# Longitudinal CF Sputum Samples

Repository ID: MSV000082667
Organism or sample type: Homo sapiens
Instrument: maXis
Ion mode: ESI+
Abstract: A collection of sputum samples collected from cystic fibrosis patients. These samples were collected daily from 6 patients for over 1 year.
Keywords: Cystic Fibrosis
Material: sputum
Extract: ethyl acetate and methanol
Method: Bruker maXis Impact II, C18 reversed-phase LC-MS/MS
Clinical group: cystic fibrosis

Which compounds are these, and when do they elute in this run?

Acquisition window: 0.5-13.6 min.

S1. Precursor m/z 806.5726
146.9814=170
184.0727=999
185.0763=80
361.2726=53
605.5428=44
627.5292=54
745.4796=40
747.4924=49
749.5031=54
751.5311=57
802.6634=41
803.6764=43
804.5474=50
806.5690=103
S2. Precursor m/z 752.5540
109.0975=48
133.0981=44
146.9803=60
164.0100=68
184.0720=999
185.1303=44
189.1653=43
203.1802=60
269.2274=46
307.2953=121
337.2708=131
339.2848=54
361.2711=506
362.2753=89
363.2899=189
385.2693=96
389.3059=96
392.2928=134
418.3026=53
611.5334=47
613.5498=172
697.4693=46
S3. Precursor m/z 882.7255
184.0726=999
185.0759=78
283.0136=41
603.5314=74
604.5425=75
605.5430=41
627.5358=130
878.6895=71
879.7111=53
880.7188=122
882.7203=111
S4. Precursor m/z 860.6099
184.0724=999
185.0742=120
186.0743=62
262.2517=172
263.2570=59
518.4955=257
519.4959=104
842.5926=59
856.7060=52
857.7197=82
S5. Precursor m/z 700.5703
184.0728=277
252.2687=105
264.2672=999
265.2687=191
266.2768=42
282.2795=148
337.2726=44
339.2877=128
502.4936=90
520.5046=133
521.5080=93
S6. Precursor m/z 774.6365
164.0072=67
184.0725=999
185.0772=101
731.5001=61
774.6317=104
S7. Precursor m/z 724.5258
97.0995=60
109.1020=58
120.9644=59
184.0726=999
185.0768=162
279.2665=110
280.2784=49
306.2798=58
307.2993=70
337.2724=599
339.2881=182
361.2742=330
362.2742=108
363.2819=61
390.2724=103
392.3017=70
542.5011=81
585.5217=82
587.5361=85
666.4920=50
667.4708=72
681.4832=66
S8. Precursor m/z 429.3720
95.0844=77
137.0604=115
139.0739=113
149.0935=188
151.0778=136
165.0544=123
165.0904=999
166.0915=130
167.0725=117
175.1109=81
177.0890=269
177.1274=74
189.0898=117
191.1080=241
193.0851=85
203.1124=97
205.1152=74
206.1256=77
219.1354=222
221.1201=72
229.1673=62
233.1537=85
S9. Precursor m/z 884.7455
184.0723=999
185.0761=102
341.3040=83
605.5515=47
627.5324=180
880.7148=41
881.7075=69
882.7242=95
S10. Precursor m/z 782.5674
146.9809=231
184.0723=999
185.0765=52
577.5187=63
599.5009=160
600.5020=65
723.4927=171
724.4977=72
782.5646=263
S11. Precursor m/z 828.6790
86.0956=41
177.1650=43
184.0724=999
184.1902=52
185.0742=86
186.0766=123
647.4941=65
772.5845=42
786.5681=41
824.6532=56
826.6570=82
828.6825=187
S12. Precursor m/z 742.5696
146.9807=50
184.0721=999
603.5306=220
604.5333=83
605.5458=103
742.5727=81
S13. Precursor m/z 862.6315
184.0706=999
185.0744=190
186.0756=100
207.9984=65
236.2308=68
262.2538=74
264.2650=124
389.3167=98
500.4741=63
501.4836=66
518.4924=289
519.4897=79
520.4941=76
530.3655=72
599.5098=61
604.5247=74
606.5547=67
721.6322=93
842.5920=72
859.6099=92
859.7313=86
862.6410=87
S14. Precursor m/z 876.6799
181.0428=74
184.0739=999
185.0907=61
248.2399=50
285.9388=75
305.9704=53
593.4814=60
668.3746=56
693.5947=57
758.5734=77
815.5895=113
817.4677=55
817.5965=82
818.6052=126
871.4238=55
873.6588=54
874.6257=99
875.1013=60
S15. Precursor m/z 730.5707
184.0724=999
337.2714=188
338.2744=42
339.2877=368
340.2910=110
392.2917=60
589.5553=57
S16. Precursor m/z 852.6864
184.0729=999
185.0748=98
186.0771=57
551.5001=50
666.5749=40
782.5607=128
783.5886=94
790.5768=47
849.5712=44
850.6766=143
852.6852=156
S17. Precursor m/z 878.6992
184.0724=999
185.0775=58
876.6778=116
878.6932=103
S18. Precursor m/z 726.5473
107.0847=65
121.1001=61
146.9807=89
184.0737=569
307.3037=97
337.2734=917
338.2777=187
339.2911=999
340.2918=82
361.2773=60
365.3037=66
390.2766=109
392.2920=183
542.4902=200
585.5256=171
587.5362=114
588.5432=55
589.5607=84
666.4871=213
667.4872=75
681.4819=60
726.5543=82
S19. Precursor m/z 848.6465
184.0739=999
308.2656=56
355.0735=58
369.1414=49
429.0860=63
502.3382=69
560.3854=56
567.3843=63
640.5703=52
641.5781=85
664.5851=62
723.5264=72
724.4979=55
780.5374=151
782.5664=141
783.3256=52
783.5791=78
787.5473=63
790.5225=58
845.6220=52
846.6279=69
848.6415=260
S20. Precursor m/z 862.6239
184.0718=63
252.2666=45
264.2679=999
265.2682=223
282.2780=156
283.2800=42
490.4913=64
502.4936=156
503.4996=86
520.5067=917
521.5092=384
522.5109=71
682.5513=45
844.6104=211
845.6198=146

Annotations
S1 (806.5726): Ion C46H81NO8P+, likely [M+H]+ of C46H80NO8P; structure open. RT 9.03 min.
Peak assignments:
  m/z 361.2726 C23H37O3+
  m/z 605.5428 C39H73O4+
  m/z 627.5292 C41H71O4+
  m/z 747.4924 C43H72O8P+
  m/z 749.5031 C43H74O8P+
  m/z 806.5690 C46H81NO8P+ (precursor)
S2 (752.5540): Ion formula C43H79NO7P+; adduct and structure open. RT 8.53 min.
Peak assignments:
  m/z 164.0100 C4H7NO4P+
  m/z 185.1303 C14H17+
  m/z 307.2953 C21H39O+
  m/z 337.2708 C21H37O3+
  m/z 339.2848 C21H39O3+
  m/z 361.2711 C23H37O3+
  m/z 418.3026 C22H45NO4P+
  m/z 611.5334 C41H71O3+
  m/z 613.5498 C41H73O3+
S3 (882.7255): Level 3: PC O-44:3 | C52H100NO7P | [M+H]+. RT 8.65 min.
Peak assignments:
  m/z 603.5314 C39H71O4+
  m/z 605.5430 C39H73O4+
  m/z 882.7203 C52H101NO7P+ (precursor)
S4 (860.6099): Fragments are those of a phosphatidylcholine. Mass fits PC 42:7, C50H86NO8P, as [M+H]+. RT 9.84 min.
Peak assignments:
  m/z 262.2517 C18H32N+
S5 (700.5703): Head-group and chain ions give hexosylceramide: HexCer 18:1;O2/16:0, C40H77NO8, [M+H]+. RT 11.03 min.
Peak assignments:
  m/z 252.2687 C17H34N+
  m/z 264.2672 C18H34N+
  m/z 337.2726 C21H37O3+
  m/z 339.2877 C21H39O3+
  m/z 502.4936 C34H64NO+
  m/z 520.5046 C34H66NO2+
  m/z 521.5080 C38H65+
S6 (774.6365): Level 3: PC O-36:1 | C44H88NO7P | [M+H]+. RT 11.28 min.
S7 (724.5258): Ion formula C41H75NO7P+; adduct and structure open. RT 10.11 min.
Peak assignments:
  m/z 97.0995 C7H13+
  m/z 279.2665 C19H35O+
  m/z 307.2993 C21H39O+
  m/z 337.2724 C21H37O3+
  m/z 339.2881 C21H39O3+
  m/z 390.2724 C20H41NO4P+
  m/z 585.5217 C39H69O3+
  m/z 587.5361 C39H71O3+
  m/z 681.4832 C39H70O7P+
S8 (429.3720): Ion formula C29H49O2+; adduct and structure open. RT 11.03 min.
Peak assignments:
  m/z 95.0844 C7H11+
  m/z 139.0739 C8H11O2+
  m/z 165.0904 C10H13O2+
  m/z 175.1109 C12H15O+
  m/z 177.0890 C11H13O2+
  m/z 177.1274 C12H17O+
  m/z 189.0898 C12H13O2+
  m/z 219.1354 C14H19O2+
  m/z 233.1537 C15H21O2+
S9 (884.7455): [M+H]+ of PC O-44:2, C52H102NO7P (rule-based lipid annotation). RT 9.10 min.
Peak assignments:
  m/z 341.3040 C21H41O3+
S10 (782.5674): Ion formula C42H82NNaO8P+; adduct and structure open. RT 10.60 min.
Peak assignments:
  m/z 146.9809 C2H5NaO4P+
  m/z 723.4927 C39H73NaO8P+
S11 (828.6790): [M+H]+ of PC O-40:2, C48H94NO7P (rule-based lipid annotation). RT 11.31 min.
Peak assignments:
  m/z 86.0956 C5H12N+
  m/z 647.4941 C36H72O7P+
  m/z 828.6825 C48H95NO7P+ (precursor)
S12 (742.5696): Ion C42H81NO7P+, likely [M+H]+ of C42H80NO7P; structure open. RT 8.94 min.
Peak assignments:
  m/z 603.5306 C39H71O4+
  m/z 605.5458 C39H73O4+
  m/z 742.5727 C42H81NO7P+ (precursor)
S13 (862.6315): [M+H]+ of PC 42:6, C50H88NO8P (rule-based lipid annotation). RT 9.94 min.
Peak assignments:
  m/z 207.9984 C5H7NO6P+
  m/z 264.2650 C18H34N+
  m/z 501.4836 C31H65O4+
  m/z 518.4924 C34H64NO2+
  m/z 599.5098 C36H72O4P+
  m/z 604.5247 C38H70NO4+
S14 (876.6799): [M+H]+ of PC O-44:6, C52H94NO7P (rule-based lipid annotation). RT 11.02 min.
Peak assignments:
  m/z 818.6052 C48H85NO7P+
S15 (730.5707): Ion formula C41H81NO7P+; adduct and structure open. RT 9.38 min.
Peak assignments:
  m/z 337.2714 C21H37O3+
  m/z 339.2877 C21H39O3+
  m/z 589.5553 C39H73O3+
S16 (852.6864): Level 3: PC O-42:4 | C50H94NO7P | [M+H]+. RT 11.57 min.
Peak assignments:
  m/z 551.5001 C35H67O4+
  m/z 666.5749 C37H81NO6P+
  m/z 852.6852 C50H95NO7P+ (precursor)
S17 (878.6992): Lipid: PC O-44:5 (C52H96NO7P, [M+H]+). Only the total of carbons and double bonds is known. RT 8.69 min.
S18 (726.5473): Ion formula C41H77NO7P+; adduct and structure open. Class: Glycerophospholipids. RT 9.66 min.
Peak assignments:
  m/z 107.0847 C8H11+
  m/z 121.1001 C9H13+
  m/z 337.2734 C21H37O3+
  m/z 339.2911 C24H37N+•
  m/z 365.3037 C23H41O3+
  m/z 542.4902 C36H64NO2+
  m/z 587.5362 C39H71O3+
  m/z 681.4819 C39H70O7P+
S19 (848.6465): Level 3: PC O-42:6 | C50H90NO7P | [M+H]+. RT 11.49 min.
Peak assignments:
  m/z 369.1414 C18H26O6P+
  m/z 560.3854 C33H55NO4P+
  m/z 640.5703 C39H79NO3P+
  m/z 723.5264 C42H76O7P+
  m/z 848.6415 C50H91NO7P+ (precursor)
S20 (862.6239): Hex2Cer 18:1;O2/16:0, C46H87NO13, [M+H]+ (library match). RT 10.69 min.
Peak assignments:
  m/z 252.2666 C17H34N+
  m/z 264.2679 C18H34N+
  m/z 282.2780 C18H36NO+
  m/z 502.4936 C34H64NO+
  m/z 520.5067 C34H66NO2+
  m/z 845.6198 C46H87NO12+•
